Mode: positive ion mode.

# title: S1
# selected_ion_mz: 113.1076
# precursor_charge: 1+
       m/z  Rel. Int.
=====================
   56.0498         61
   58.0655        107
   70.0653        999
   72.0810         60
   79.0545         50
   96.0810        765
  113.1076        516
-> Composition C6H13N2+; not identified further. (p = 1.00). It comes off at 9.1 min. CE 30.
Assigned peaks: 56.0498 C3H6N+ (C3H7N lost); 58.0655 C3H8N+ (C3H5N lost); 70.0653 C4H8N+ (C2H5N lost); 72.0810 C4H10N+ (C2H3N lost); 96.0810 C6H10N+ (NH3 lost); 113.1076 C6H13N2+ (precursor)

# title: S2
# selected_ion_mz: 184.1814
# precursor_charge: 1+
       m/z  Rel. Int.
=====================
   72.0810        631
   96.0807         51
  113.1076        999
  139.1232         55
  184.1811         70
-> Composition C10H22N3+; not identified further. (p = 1.00). It comes off at 9.2 min. CE 30.
Assigned peaks: 72.0810 C4H10N+; 96.0807 C6H10N+ (C4H12N2 lost); 113.1076 C6H13N2+ (C4H9N lost); 139.1232 C8H15N2+ (C2H7N lost); 184.1811 C10H22N3+ (precursor)

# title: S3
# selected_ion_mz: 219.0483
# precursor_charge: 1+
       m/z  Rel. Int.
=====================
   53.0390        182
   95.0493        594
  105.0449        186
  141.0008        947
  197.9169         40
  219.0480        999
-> Ion C12H11O2S+, likely [M+H]+ of C12H10O2S; structure open. (p = 1.00). It comes off at 9.2 min. CE 30.
Assigned peaks: 53.0390 C4H5+; 95.0493 C6H7O+; 141.0008 C6H5O2S+ (C6H6 lost); 219.0480 C12H11O2S+ (precursor)
Ranked candidates for C12H10O2S [M+H]+: Diphenylsulfone, O=S(=O)(c1ccccc1)c1ccccc1 0.47; other 0.53

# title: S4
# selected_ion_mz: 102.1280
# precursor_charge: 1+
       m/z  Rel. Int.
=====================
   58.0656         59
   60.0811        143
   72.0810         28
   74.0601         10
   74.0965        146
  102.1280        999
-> Composition C6H16N+; not identified further. (p = 1.00). It comes off at 9.2 min. CE 30.
Assigned peaks: 58.0656 C3H8N+ (C3H8 lost); 60.0811 C3H10N+ (C3H6 lost); 72.0810 C4H10N+ (C2H6 lost); 74.0965 C4H12N+ (C2H4 lost); 102.1280 C6H16N+ (precursor)

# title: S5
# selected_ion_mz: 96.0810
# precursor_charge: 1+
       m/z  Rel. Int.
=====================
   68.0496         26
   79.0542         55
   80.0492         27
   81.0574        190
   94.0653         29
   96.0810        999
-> Composition C6H10N+; not identified further. (p = 1.00). It comes off at 9.2 min. CE 30.
Assigned peaks: 68.0496 C4H6N+ (C2H4 lost); 79.0542 C6H7+ (NH3 lost); 80.0492 C5H6N+ (CH4 lost); 96.0810 C6H10N+ (precursor)

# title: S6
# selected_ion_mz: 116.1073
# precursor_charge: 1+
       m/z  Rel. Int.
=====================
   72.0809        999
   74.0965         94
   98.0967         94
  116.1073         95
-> Composition C6H14NO+; not identified further. (p = 1.00). It comes off at 9.2 min. CE 30.
Assigned peaks: 72.0809 C4H10N+ (C2H4O lost); 74.0965 C4H12N+ (C2H2O lost); 98.0967 C6H12N+ (H2O lost); 116.1073 C6H14NO+ (precursor)

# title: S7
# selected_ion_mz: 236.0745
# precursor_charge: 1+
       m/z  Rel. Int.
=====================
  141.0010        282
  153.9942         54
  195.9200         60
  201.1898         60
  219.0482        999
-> Composition C12H14NO2S+; not identified further. (p = 0.98). It comes off at 9.2 min. CE 30.
Assigned peaks: 141.0010 C6H5O2S+ (C6H9N lost); 219.0482 C12H11O2S+ (NH3 lost)

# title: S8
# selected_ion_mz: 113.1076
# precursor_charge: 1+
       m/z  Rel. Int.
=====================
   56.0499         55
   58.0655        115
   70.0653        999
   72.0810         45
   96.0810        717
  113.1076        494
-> Composition C6H13N2+; not identified further. (p = 1.00). It comes off at 9.2 min. CE 30.
Assigned peaks: 56.0499 C3H6N+ (C3H7N lost); 58.0655 C3H8N+ (C3H5N lost); 70.0653 C4H8N+ (C2H5N lost); 72.0810 C4H10N+ (C2H3N lost); 96.0810 C6H10N+ (NH3 lost); 113.1076 C6H13N2+ (precursor)

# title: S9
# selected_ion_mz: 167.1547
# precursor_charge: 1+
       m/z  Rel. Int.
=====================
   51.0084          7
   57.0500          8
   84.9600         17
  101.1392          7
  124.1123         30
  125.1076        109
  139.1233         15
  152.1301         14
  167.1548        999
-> Composition C10H19N2+; not identified further. (p = 0.99). It comes off at 9.2 min. CE 30.
Assigned peaks: 124.1123 C8H14N+ (C2H5N lost); 125.1076 C7H13N2+ (C3H6 lost); 139.1233 C8H15N2+ (C2H4 lost); 167.1548 C10H19N2+ (precursor)

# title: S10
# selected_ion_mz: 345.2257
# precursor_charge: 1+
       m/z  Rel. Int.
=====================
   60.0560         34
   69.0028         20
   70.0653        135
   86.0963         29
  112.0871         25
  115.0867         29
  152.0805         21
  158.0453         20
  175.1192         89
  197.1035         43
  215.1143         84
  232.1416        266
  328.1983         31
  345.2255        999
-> Ion C14H29N6O4+, likely [M+H]+ of C14H28N6O4; structure open. (p = 0.99). It comes off at 9.2 min. CE 30.
Assigned peaks: 70.0653 C4H8N+; 86.0963 C5H12N+; 112.0871 C5H10N3+; 115.0867 C5H11N2O+; 158.0453 C6H8NO4+; 175.1192 C6H15N4O2+; 197.1035 C8H13N4O2+; 215.1143 C8H15N4O3+; 232.1416 C8H18N5O3+; 328.1983 C14H26N5O4+ (NH3 lost); 345.2255 C14H29N6O4+ (precursor)
Ranked candidates for C14H28N6O4 [M+H]+: Arg-Gly-Ile, CCC(C)C(NC(=O)CNC(=O)C(N)CCCN=C(N)N)C(=O)O 0.16; Arg-Gly-Leu, CC(C)CC(NC(=O)CNC(=O)C(N)CCCN=C(N)N)C(=O)O 0.05; Ile-Gly-Arg, CCC(C)C(N)C(=O)NCC(=O)NC(CCCN=C(N)N)C(=O)O 0.03; other 0.76

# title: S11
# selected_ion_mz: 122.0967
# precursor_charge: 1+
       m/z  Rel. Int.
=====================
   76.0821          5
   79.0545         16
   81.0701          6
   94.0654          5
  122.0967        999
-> Composition C8H12N+; not identified further. (p = 0.99). It comes off at 9.2 min. CE 30.
Assigned peaks: 79.0545 C6H7+ (C2H5N lost); 81.0701 C6H9+ (C2H3N lost); 94.0654 C6H8N+ (C2H4 lost); 122.0967 C8H12N+ (precursor)

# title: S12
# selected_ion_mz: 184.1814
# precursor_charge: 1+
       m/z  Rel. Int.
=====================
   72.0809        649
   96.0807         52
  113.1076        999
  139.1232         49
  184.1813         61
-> Composition C10H22N3+; not identified further. (p = 1.00). It comes off at 9.2 min. CE 30.
Assigned peaks: 72.0809 C4H10N+; 96.0807 C6H10N+ (C4H12N2 lost); 113.1076 C6H13N2+ (C4H9N lost); 139.1232 C8H15N2+ (C2H7N lost); 184.1813 C10H22N3+ (precursor)

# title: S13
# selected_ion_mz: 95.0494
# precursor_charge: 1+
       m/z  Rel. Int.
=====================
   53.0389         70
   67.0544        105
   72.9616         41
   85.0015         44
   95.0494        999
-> Composition C6H7O+; not identified further. (p = 0.99). It comes off at 9.2 min. CE 30.
Assigned peaks: 53.0389 C4H5+ (C2H2O lost); 67.0544 C5H7+ (CO lost); 95.0494 C6H7O+ (precursor)
Ranked candidates: bicyclo[3.1.0]hex-1(5)-en-6-one, O=c1c2c1CCC2 as [M+H]+ 0.07; 5-Methylfurfuryl alcohol, Cc1ccc(CO)o1 as [M+H-H2O]+ 0.05; 2-(2-methylidenecyclopropylidene)acetaldehyde, C=C1CC1=CC=O as [M+H]+ 0.03; other 0.85

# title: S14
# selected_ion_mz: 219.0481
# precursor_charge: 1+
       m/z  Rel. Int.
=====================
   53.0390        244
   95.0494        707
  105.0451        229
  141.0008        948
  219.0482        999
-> Ion C12H11O2S+, likely [M+H]+ of C12H10O2S; structure open. (p = 1.00). It comes off at 9.2 min. CE 30.
Assigned peaks: 53.0390 C4H5+; 95.0494 C6H7O+; 141.0008 C6H5O2S+ (C6H6 lost); 219.0482 C12H11O2S+ (precursor)
Ranked candidates for C12H10O2S [M+H]+: Diphenylsulfone, O=S(=O)(c1ccccc1)c1ccccc1 0.47; other 0.53

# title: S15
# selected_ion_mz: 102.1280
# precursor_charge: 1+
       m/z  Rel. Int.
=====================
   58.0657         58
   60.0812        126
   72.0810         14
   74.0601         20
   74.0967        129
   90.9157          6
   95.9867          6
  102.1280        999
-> Composition C6H16N+; not identified further. Likely class: Organonitrogen compounds. (p = 1.00). It comes off at 9.2 min. CE 30.
Assigned peaks: 58.0657 C3H8N+ (C3H8 lost); 60.0812 C3H10N+ (C3H6 lost); 72.0810 C4H10N+ (C2H6 lost); 74.0967 C4H12N+ (C2H4 lost); 102.1280 C6H16N+ (precursor)

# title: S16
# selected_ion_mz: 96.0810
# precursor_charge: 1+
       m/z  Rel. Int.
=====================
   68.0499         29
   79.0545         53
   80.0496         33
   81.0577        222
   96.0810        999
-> Ion C6H10N+, likely [M+H]+ of C6H9N; structure open. (p = 0.94). It comes off at 9.2 min. CE 30.
Assigned peaks: 68.0499 C4H6N+ (C2H4 lost); 79.0545 C6H7+ (NH3 lost); 80.0496 C5H6N+ (CH4 lost); 96.0810 C6H10N+ (precursor)
Ranked candidates for C6H9N [M+H]+: 2,5-Dimethyl-1H-pyrrole, Cc1ccc(C)[nH]1 0.47; 2,4-dimethyl-1H-pyrrole, Cc1c[nH]c(C)c1 0.06; 2,3-dimethyl-1H-pyrrole, Cc1cc[nH]c1C 0.05; 3,4-dimethyl-1H-pyrrole, Cc1c[nH]cc1C 0.03; other 0.39

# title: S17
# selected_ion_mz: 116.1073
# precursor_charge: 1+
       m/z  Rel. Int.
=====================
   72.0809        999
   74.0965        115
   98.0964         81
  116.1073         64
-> Composition C6H14NO+; not identified further. (p = 1.00). It comes off at 9.2 min. CE 30.
Assigned peaks: 72.0809 C4H10N+ (C2H4O lost); 74.0965 C4H12N+ (C2H2O lost); 98.0964 C6H12N+ (H2O lost); 116.1073 C6H14NO+ (precursor)

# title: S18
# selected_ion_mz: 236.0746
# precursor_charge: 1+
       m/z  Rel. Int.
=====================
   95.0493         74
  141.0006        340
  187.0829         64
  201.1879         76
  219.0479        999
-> Best structure, with high confidence: Diphenylsulfone, O=S(=O)(c1ccccc1)c1ccccc1 (C12H10O2S, [M+NH4]+). (p = 0.95). It comes off at 9.3 min. CE 30.
Assigned peaks: 95.0493 C6H7O+; 141.0006 C6H5O2S+ (*S(=O)(=O)c1ccccc1); 219.0479 C12H11O2S+ (NH3 lost)
Ranked candidates for C12H10O2S [M+NH4]+: Diphenylsulfone, O=S(=O)(c1ccccc1)c1ccccc1 0.95; other 0.05

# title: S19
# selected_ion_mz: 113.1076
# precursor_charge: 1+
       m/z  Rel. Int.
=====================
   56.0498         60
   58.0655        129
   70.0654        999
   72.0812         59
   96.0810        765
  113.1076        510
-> Composition C6H13N2+; not identified further. (p = 1.00). It comes off at 9.3 min. CE 30.
Assigned peaks: 56.0498 C3H6N+ (C3H7N lost); 58.0655 C3H8N+ (C3H5N lost); 70.0654 C4H8N+ (C2H5N lost); 72.0812 C4H10N+ (C2H3N lost); 96.0810 C6H10N+ (NH3 lost); 113.1076 C6H13N2+ (precursor)

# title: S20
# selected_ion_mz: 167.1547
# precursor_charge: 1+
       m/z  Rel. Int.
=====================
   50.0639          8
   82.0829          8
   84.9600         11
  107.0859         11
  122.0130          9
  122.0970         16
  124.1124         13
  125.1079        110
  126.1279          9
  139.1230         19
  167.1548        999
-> Composition C10H19N2+; not identified further. (p = 0.99). It comes off at 9.3 min. CE 30.
Assigned peaks: 107.0859 C8H11+ (C2H8N2 lost); 122.0970 C8H12N+ (C2H7N lost); 124.1124 C8H14N+ (C2H5N lost); 125.1079 C7H13N2+ (C3H6 lost); 126.1279 C8H16N+ (C2H3N lost); 139.1230 C8H15N2+ (C2H4 lost); 167.1548 C10H19N2+ (precursor)

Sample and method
Organism: Homo sapiens
Instrument: Thermo Q Exactive Plus Orbitrap
This injection: material: jejunum lumen supernatant; time: time point 2; method: HILIC, positive mode; factor: Time point 2
Dataset: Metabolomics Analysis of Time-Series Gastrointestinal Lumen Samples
